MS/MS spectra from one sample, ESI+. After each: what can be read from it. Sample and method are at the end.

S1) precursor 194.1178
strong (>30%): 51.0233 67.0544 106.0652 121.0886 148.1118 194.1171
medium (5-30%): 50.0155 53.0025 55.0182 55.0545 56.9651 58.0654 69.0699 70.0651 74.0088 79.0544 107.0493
Ion C11H16NO2+, likely [M+H]+ of C11H15NO2; structure open. Observed at 8.0 min.
Fragment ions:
- 51.0233 C4H3+
- 53.0025 C3HO+
- 55.0182 C3H3O+
- 55.0545 C4H7+
- 58.0654 C3H8N+
- 67.0544 C5H7+
- 69.0699 C5H9+
- 70.0651 C4H8N+
- 79.0544 C6H7+
- 106.0652 C7H8N+ (loss of C4H8O2)
- 107.0493 C7H7O+ (loss of C4H9NO)
- 121.0886 C8H11N+•
- 148.1118 C10H14N+ (loss of CH2O2)
- 194.1171 C11H16NO2+ (precursor)

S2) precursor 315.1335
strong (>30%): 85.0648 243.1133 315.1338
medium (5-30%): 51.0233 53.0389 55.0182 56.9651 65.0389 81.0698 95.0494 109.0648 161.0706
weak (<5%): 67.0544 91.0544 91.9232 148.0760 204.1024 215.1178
Composition C17H19N2O4+; not identified further. Observed at 8.9 min.
Fragment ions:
- 51.0233 C4H3+
- 53.0389 C4H5+
- 55.0182 C3H3O+
- 65.0389 C5H5+
- 67.0544 C5H7+
- 81.0698 C6H9+
- 85.0648 C5H9O+
- 91.0544 C7H7+
- 95.0494 C6H7O+
- 109.0648 C7H9O+
- 148.0760 C9H10NO+
- 161.0706 C9H9N2O+
- 204.1024 C12H14NO2+
- 215.1178 C13H15N2O+
- 243.1133 C14H15N2O2+ (loss of C3H4O2)
- 315.1338 C17H19N2O4+ (precursor)

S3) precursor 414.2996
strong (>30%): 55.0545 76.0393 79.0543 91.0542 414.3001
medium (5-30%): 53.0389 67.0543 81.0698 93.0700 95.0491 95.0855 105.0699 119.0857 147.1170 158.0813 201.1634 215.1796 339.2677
Composition C26H40NO3+; not identified further. Observed at 10.1 min.
Fragment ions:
- 53.0389 C4H5+
- 55.0545 C4H7+
- 67.0543 C5H7+
- 76.0393 C2H6NO2+
- 79.0543 C6H7+
- 81.0698 C6H9+
- 91.0542 C7H7+
- 93.0700 C7H9+
- 95.0491 C6H7O+
- 95.0855 C7H11+
- 105.0699 C8H9+
- 119.0857 C9H11+
- 147.1170 C11H15+
- 158.0813 C7H12NO3+
- 201.1634 C15H21+
- 215.1796 C16H23+
- 339.2677 C24H35O+ (loss of C2H5NO2)
- 414.3001 C26H40NO3+ (precursor)

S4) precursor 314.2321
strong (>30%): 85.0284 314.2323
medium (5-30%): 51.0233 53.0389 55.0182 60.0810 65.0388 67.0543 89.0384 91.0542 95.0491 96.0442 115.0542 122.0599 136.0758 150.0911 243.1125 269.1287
Lipid: CAR 10:1 (C17H31NO4, [M+H]+). Observed at 9.3 min.
Fragment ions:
- 51.0233 C4H3+
- 53.0389 C4H5+
- 55.0182 C3H3O+
- 60.0810 C3H10N+
- 65.0388 C5H5+
- 67.0543 C5H7+
- 85.0284 C4H5O2+
- 89.0384 C7H5+
- 91.0542 C7H7+
- 95.0491 C6H7O+
- 96.0442 C5H6NO+
- 115.0542 C9H7+
- 122.0599 C7H8NO+
- 136.0758 C8H10NO+
- 150.0911 C9H12NO+
- 314.2323 C17H32NO4+ (precursor)

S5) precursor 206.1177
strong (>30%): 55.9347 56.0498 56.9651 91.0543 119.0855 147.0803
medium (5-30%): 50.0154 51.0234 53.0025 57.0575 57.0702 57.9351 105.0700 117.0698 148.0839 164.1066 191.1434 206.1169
Composition C12H16NO2+; not identified further. Observed at 7.7 min.
Fragment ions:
- 51.0234 C4H3+
- 53.0025 C3HO+
- 56.0498 C3H6N+
- 57.0702 C4H9+
- 91.0543 C7H7+
- 105.0700 C8H9+
- 117.0698 C9H9+ (loss of C3H7NO2)
- 119.0855 C9H11+ (loss of C3H5NO2)
- 147.0803 C10H11O+ (loss of C2H5NO)
- 164.1066 C10H14NO+ (loss of C2H2O)
- 206.1169 C12H16NO2+ (precursor)

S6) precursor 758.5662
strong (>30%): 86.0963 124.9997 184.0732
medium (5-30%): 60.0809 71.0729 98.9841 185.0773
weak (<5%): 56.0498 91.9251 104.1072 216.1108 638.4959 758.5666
phosphatidylcholine; PC 34:2; C42H80NO8P; [M+H]+. Observed at 10.1 min.
Fragment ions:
- 60.0809 C3H10N+
- 86.0963 C5H12N+
- 98.9841 H4O4P+
- 124.9997 C2H6O4P+
- 184.0732 C5H15NO4P+
- 758.5666 C42H81NO8P+ (precursor)

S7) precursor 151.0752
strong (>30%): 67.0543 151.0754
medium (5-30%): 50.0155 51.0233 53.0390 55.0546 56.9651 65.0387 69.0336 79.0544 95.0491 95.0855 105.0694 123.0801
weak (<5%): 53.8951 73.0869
Composition C9H11O2+; not identified further. Observed at 8.8 min.
Fragment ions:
- 50.0155 C4H2+•
- 51.0233 C4H3+
- 53.0390 C4H5+ (loss of C5H6O2)
- 55.0546 C4H7+ (loss of C5H4O2)
- 65.0387 C5H5+ (loss of C4H6O2)
- 67.0543 C5H7+ (loss of C4H4O2)
- 69.0336 C4H5O+ (loss of C5H6O)
- 79.0544 C6H7+ (loss of C3H4O2)
- 95.0491 C6H7O+ (loss of C3H4O)
- 95.0855 C7H11+ (loss of C2O2)
- 105.0694 C8H9+ (loss of CH2O2)
- 123.0801 C8H11O+ (loss of CO)
- 151.0754 C9H11O2+ (precursor)

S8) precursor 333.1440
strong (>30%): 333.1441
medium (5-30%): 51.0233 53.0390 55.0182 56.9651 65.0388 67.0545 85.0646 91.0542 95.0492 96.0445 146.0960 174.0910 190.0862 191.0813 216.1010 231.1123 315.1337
Composition C17H21N2O5+; not identified further. Observed at 7.5 min.
Fragment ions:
- 51.0233 C4H3+
- 53.0390 C4H5+
- 55.0182 C3H3O+
- 65.0388 C5H5+
- 67.0545 C5H7+
- 85.0646 C5H9O+
- 91.0542 C7H7+
- 95.0492 C6H7O+
- 96.0445 C5H6NO+
- 146.0960 C10H12N+
- 174.0910 C11H12NO+
- 190.0862 C11H12NO2+
- 191.0813 C10H11N2O2+
- 216.1010 C13H14NO2+
- 231.1123 C13H15N2O2+
- 315.1337 C17H19N2O4+ (loss of H2O)
- 333.1441 C17H21N2O5+ (precursor)

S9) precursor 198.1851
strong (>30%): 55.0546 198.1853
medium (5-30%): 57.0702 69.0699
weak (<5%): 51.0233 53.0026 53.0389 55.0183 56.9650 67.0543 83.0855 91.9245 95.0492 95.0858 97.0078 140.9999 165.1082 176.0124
Composition C12H24NO+; not identified further. Observed at 9.4 min.
Fragment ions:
- 51.0233 C4H3+
- 53.0026 C3HO+
- 53.0389 C4H5+
- 55.0183 C3H3O+
- 55.0546 C4H7+
- 57.0702 C4H9+
- 67.0543 C5H7+
- 69.0699 C5H9+
- 83.0855 C6H11+
- 95.0492 C6H7O+
- 95.0858 C7H11+
- 198.1853 C12H24NO+ (precursor)

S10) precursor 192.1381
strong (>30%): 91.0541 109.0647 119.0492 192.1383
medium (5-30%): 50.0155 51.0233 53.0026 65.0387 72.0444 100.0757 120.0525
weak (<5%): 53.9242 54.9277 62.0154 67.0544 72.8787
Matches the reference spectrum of DEET. Formula C12H17NO, ion [M+H]+, structure CCN(CC)C(=O)c1cccc(C)c1. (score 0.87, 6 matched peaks). Observed at 9.6 min.
Fragment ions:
- 65.0387 C5H5+
- 72.0444 C3H6NO+
- 91.0541 C7H7+ from *c1cccc(C)c1
- 100.0757 C5H10NO+ from *C(=O)N(CC)CC
- 109.0647 C7H9O+ (loss of C5H9N)
- 119.0492 C8H7O+ from *C(=O)c1cccc(C)c1
- 192.1383 C12H18NO+ (precursor)

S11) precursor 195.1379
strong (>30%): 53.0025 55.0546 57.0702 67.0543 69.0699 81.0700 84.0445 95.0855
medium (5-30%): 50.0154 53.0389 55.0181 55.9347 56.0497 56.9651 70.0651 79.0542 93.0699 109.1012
Composition C12H19O2+; not identified further. Observed at 9.8 min.
Fragment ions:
- 53.0025 C3HO+
- 53.0389 C4H5+
- 55.0181 C3H3O+
- 55.0546 C4H7+
- 57.0702 C4H9+
- 67.0543 C5H7+
- 69.0699 C5H9+
- 79.0542 C6H7+
- 81.0700 C6H9+
- 93.0699 C7H9+
- 95.0855 C7H11+
- 109.1012 C8H13+ (loss of C4H6O2)

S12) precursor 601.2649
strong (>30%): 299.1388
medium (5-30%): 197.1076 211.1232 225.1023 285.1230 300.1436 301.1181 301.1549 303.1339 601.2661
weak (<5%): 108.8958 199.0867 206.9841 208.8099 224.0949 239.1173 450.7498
Composition C33H37N4O7+; not identified further. Observed at 9.5 min.
Fragment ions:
- 197.1076 C13H13N2+
- 211.1232 C14H15N2+
- 225.1023 C14H13N2O+
- 239.1173 C15H15N2O+
- 285.1230 C16H17N2O3+
- 299.1388 C17H19N2O3+
- 301.1181 C16H17N2O4+
- 301.1549 C17H21N2O3+
- 303.1339 C16H19N2O4+
- 601.2661 C33H37N4O7+ (precursor)

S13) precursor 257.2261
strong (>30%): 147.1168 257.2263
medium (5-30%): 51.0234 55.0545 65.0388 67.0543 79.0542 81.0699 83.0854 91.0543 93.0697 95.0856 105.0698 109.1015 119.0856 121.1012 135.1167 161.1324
Composition C19H29+; not identified further. Observed at 8.8 min.
Structure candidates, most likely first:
- Androstane-3,17-diol, CC12CCC3C(CCC4CC(O)CCC43C)C1CCC2O as [M+H-2H2O]+: 0.20
- CC12C=CCC1C1CC=C3CCCCC3(C)C1CC2 as [M+H]+: 0.12
- Androstenol, CC12C=CCC1C1CCC3CC(O)CCC3(C)C1CC2 as [M+H-H2O]+: 0.09
- CC12CCCC=C1CCC1C2CCC2(C)C(O)CCC12 as [M+H-H2O]+: 0.06
- CC12CCCC1C1C(O)C=C3CCCCC3(C)C1CC2 as [M+H-H2O]+: 0.05
- something else: 0.48
Fragment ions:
- 51.0234 C4H3+
- 55.0545 C4H7+
- 65.0388 C5H5+
- 67.0543 C5H7+
- 79.0542 C6H7+
- 81.0699 C6H9+
- 83.0854 C6H11+
- 91.0543 C7H7+
- 93.0697 C7H9+
- 95.0856 C7H11+
- 105.0698 C8H9+
- 109.1015 C8H13+
- 119.0856 C9H11+
- 121.1012 C9H13+
- 135.1167 C10H15+
- 147.1168 C11H15+
- 161.1324 C12H17+ (loss of C7H12)
- 257.2263 C19H29+ (precursor)

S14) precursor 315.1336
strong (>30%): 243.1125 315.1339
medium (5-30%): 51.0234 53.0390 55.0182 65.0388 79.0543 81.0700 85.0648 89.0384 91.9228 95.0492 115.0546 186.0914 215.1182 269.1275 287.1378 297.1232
Composition C17H19N2O4+; not identified further. Observed at 8.5 min.
Fragment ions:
- 51.0234 C4H3+
- 53.0390 C4H5+
- 55.0182 C3H3O+
- 65.0388 C5H5+
- 79.0543 C6H7+
- 81.0700 C6H9+
- 85.0648 C5H9O+
- 89.0384 C7H5+
- 95.0492 C6H7O+
- 115.0546 C9H7+
- 186.0914 C12H12NO+
- 215.1182 C13H15N2O+
- 243.1125 C14H15N2O2+ (loss of C3H4O2)
- 269.1275 C16H17N2O2+ (loss of CH2O2)
- 287.1378 C16H19N2O3+ (loss of CO)
- 297.1232 C17H17N2O3+ (loss of H2O)
- 315.1339 C17H19N2O4+ (precursor)

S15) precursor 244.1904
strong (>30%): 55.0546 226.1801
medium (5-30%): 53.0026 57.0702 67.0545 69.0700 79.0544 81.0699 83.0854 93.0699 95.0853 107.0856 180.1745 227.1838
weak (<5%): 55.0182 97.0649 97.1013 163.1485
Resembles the [M+H]+ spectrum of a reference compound (CCCC(C)CC(CN)CC(=O)O, m/z 188.1645); the precursor differs by +C3H4O. Likely C13H25NO3, observed as [M+H]+. Treat the relationship as a lead only. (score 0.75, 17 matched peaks). Observed at 8.9 min.
Fragment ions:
- 55.0182 C3H3O+
- 55.0546 C4H7+
- 57.0702 C4H9+
- 67.0545 C5H7+
- 69.0700 C5H9+
- 79.0544 C6H7+
- 81.0699 C6H9+
- 83.0854 C6H11+
- 93.0699 C7H9+
- 95.0853 C7H11+
- 97.0649 C6H9O+
- 107.0856 C8H11+
- 226.1801 C13H24NO2+ (loss of H2O)

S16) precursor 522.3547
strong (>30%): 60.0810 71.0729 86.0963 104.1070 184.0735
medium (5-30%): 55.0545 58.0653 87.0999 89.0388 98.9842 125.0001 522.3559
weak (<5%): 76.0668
[M+H]+ of LPC 18:1, C26H52NO7P (rule-based lipid annotation). Observed at 10.0 min.
Fragment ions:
- 55.0545 C4H7+
- 58.0653 C3H8N+
- 60.0810 C3H10N+
- 86.0963 C5H12N+
- 89.0388 C7H5+
- 98.9842 H4O4P+
- 104.1070 C5H14NO+
- 125.0001 C2H6O4P+
- 184.0735 C5H15NO4P+
- 522.3559 C26H53NO7P+ (precursor)

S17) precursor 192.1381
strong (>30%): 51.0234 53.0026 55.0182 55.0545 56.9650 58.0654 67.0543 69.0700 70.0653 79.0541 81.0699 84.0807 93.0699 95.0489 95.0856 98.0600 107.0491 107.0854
Composition C12H18NO+; not identified further. Observed at 10.2 min.
Fragment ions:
- 51.0234 C4H3+
- 53.0026 C3HO+
- 55.0182 C3H3O+
- 55.0545 C4H7+
- 58.0654 C3H8N+
- 67.0543 C5H7+
- 69.0700 C5H9+
- 70.0653 C4H8N+
- 79.0541 C6H7+
- 81.0699 C6H9+
- 84.0807 C5H10N+
- 93.0699 C7H9+ (loss of C5H9NO)
- 95.0489 C6H7O+ (loss of C6H11N)
- 95.0856 C7H11+ (loss of C5H7NO)
- 98.0600 C5H8NO+ (loss of C7H10)
- 107.0491 C7H7O+ (loss of C5H11N)
- 107.0854 C8H11+ (loss of C4H7NO)

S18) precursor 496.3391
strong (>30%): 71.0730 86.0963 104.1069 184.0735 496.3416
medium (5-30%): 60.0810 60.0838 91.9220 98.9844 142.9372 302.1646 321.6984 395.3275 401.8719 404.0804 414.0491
LPC 16:0, C24H50NO7P, [M+H]+; lysophosphatidylcholine by its class-specific fragments. Observed at 8.4 min.
Fragment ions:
- 60.0810 C3H10N+
- 86.0963 C5H12N+
- 98.9844 H4O4P+
- 104.1069 C5H14NO+
- 184.0735 C5H15NO4P+
- 395.3275 C21H48O4P+
- 496.3416 C24H51NO7P+ (precursor)

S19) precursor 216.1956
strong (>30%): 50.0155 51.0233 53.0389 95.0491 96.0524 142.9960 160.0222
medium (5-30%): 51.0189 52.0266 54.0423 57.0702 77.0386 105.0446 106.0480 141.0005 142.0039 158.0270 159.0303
Composition C12H26NO2+; not identified further. Another ion of the same compound would help confirm this. Observed at 8.5 min.
Fragment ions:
- 50.0155 C4H2+•
- 51.0233 C4H3+
- 53.0389 C4H5+
- 57.0702 C4H9+
- 77.0386 C6H5+
- 95.0491 C6H7O+

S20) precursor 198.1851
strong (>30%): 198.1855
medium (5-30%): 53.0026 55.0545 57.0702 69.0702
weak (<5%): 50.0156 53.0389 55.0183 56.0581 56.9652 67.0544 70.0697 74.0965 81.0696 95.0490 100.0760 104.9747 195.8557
Ion C12H24NO+, likely [M+H]+ of C12H23NO; structure open. Observed at 10.1 min.
Structure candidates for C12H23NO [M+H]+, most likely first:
- Azacyclotridecan-2-one, O=C1CCCCCCCCCCCN1: 0.30
- something else: 0.70
Fragment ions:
- 50.0156 C4H2+•
- 53.0026 C3HO+
- 53.0389 C4H5+
- 55.0183 C3H3O+
- 55.0545 C4H7+
- 57.0702 C4H9+
- 67.0544 C5H7+
- 69.0702 C5H9+
- 74.0965 C4H12N+
- 81.0696 C6H9+
- 95.0490 C6H7O+
- 100.0760 C5H10NO+ (loss of C7H14)
- 198.1855 C12H24NO+ (precursor)

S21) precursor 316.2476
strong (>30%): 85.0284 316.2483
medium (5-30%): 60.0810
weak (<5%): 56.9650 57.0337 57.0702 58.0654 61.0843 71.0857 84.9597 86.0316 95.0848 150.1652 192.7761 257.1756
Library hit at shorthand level: CAR 10:0 | C17H33NO4 | [M+H]+. The spectrum gives chain length, not branching or attachment site. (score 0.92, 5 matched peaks). Observed at 10.0 min.
Fragment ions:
- 57.0337 C3H5O+
- 57.0702 C4H9+
- 60.0810 C3H10N+
- 71.0857 C5H11+
- 85.0284 C4H5O2+
- 95.0848 C7H11+
- 316.2483 C17H34NO4+ (precursor)

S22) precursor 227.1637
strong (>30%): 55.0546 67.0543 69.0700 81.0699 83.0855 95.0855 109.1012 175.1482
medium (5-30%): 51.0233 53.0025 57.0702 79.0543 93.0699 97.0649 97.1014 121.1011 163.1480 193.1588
Composition C13H23O3+; not identified further. Observed at 9.9 min.
Fragment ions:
- 51.0233 C4H3+
- 53.0025 C3HO+
- 55.0546 C4H7+
- 57.0702 C4H9+
- 67.0543 C5H7+
- 69.0700 C5H9+
- 79.0543 C6H7+
- 81.0699 C6H9+
- 83.0855 C6H11+
- 93.0699 C7H9+
- 95.0855 C7H11+
- 97.0649 C6H9O+
- 97.1014 C7H13+
- 109.1012 C8H13+
- 121.1011 C9H13+
- 163.1480 C12H19+ (loss of CH2O2 + H2O)

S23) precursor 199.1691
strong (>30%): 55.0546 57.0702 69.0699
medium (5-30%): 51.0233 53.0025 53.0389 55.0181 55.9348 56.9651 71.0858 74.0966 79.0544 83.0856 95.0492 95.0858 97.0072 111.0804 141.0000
Ion C12H23O2+, likely [M+H]+ of C12H22O2; structure open. Observed at 9.4 min.
Structure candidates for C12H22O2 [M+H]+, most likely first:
- Citronellyloxyacetaldehyde, CC(C)=CCCC(C)CCOCC=O: 0.19
- Citronellyl acetate, CC(=O)OCCC(C)CCC=C(C)C: 0.09
- something else: 0.72
Fragment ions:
- 51.0233 C4H3+
- 53.0025 C3HO+
- 53.0389 C4H5+
- 55.0181 C3H3O+
- 55.0546 C4H7+
- 57.0702 C4H9+
- 69.0699 C5H9+
- 71.0858 C5H11+
- 79.0544 C6H7+
- 83.0856 C6H11+
- 95.0492 C6H7O+
- 95.0858 C7H11+
- 111.0804 C7H11O+ (loss of C5H12O)

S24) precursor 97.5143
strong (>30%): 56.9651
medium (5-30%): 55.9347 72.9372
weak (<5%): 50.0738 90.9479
No confident match or formula. Observed at 9.2 min.

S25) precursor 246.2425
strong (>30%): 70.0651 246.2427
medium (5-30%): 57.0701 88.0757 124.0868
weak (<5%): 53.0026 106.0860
Composition C14H32NO2+; not identified further. Observed at 9.1 min.
Fragment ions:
- 57.0701 C4H9+
- 246.2427 C14H32NO2+ (precursor)

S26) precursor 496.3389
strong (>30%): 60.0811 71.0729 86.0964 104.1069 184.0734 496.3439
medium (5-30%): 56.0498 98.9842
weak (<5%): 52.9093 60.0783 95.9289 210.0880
Lipid: LPC 16:0 (C24H50NO7P, [M+H]+). Observed at 8.8 min.
Fragment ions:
- 56.0498 C3H6N+
- 60.0811 C3H10N+
- 86.0964 C5H12N+
- 98.9842 H4O4P+
- 104.1069 C5H14NO+
- 184.0734 C5H15NO4P+
- 210.0880 C7H17NO4P+
- 496.3439 C24H51NO7P+ (precursor)

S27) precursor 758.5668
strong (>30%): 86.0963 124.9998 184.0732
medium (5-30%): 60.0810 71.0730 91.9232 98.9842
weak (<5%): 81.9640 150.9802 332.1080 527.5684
Lipid: PC 34:2 (C42H80NO8P, [M+H]+). Observed at 9.8 min.
Fragment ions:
- 60.0810 C3H10N+
- 86.0963 C5H12N+
- 98.9842 H4O4P+
- 124.9998 C2H6O4P+
- 184.0732 C5H15NO4P+

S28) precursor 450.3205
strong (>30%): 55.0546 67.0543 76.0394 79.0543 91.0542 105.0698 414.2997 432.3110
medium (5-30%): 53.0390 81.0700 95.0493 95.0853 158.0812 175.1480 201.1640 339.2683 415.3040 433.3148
Tentative: Glycoursodeoxycholic acid (C26H43NO5, [M+H]+), CC(CCC(=O)NCC(=O)O)C1CCC2C3C(O)CC4CC(O)CCC4(C)C3CCC12C, or a close isomer. Alternative with the same formula: glycodeoxycholic acid (CC(CCC(=O)NCC(=O)O)C1CCC2C3CCC4CC(O)CCC4(C)C3CC(O)C12C). Observed at 10.1 min.
Fragment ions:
- 55.0546 C4H7+
- 67.0543 C5H7+
- 76.0394 C2H6NO2+
- 79.0543 C6H7+
- 81.0700 C6H9+
- 91.0542 C7H7+
- 95.0853 C7H11+
- 105.0698 C8H9+
- 158.0812 C7H12NO3+
- 175.1480 C13H19+
- 201.1640 C15H21+
- 339.2683 C24H35O+
- 414.2997 C26H40NO3+ (loss of 2 H2O)
- 432.3110 C26H42NO4+ (loss of H2O)

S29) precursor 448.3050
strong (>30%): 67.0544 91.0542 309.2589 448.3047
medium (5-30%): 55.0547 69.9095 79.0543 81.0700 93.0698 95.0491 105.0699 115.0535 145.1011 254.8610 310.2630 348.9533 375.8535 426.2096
Composition C26H42NO5+; not identified further. Observed at 9.6 min.
Fragment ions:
- 55.0547 C4H7+
- 67.0544 C5H7+
- 79.0543 C6H7+
- 81.0700 C6H9+
- 91.0542 C7H7+
- 93.0698 C7H9+
- 95.0491 C6H7O+
- 105.0699 C8H9+
- 115.0535 C9H7+
- 145.1011 C11H13+
- 309.2589 C23H33+
- 448.3047 C26H42NO5+ (precursor)

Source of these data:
Organism: Homo sapiens
Instrument: Q Exactive
Clinical group: first episode psychosis
Material: plasma
Data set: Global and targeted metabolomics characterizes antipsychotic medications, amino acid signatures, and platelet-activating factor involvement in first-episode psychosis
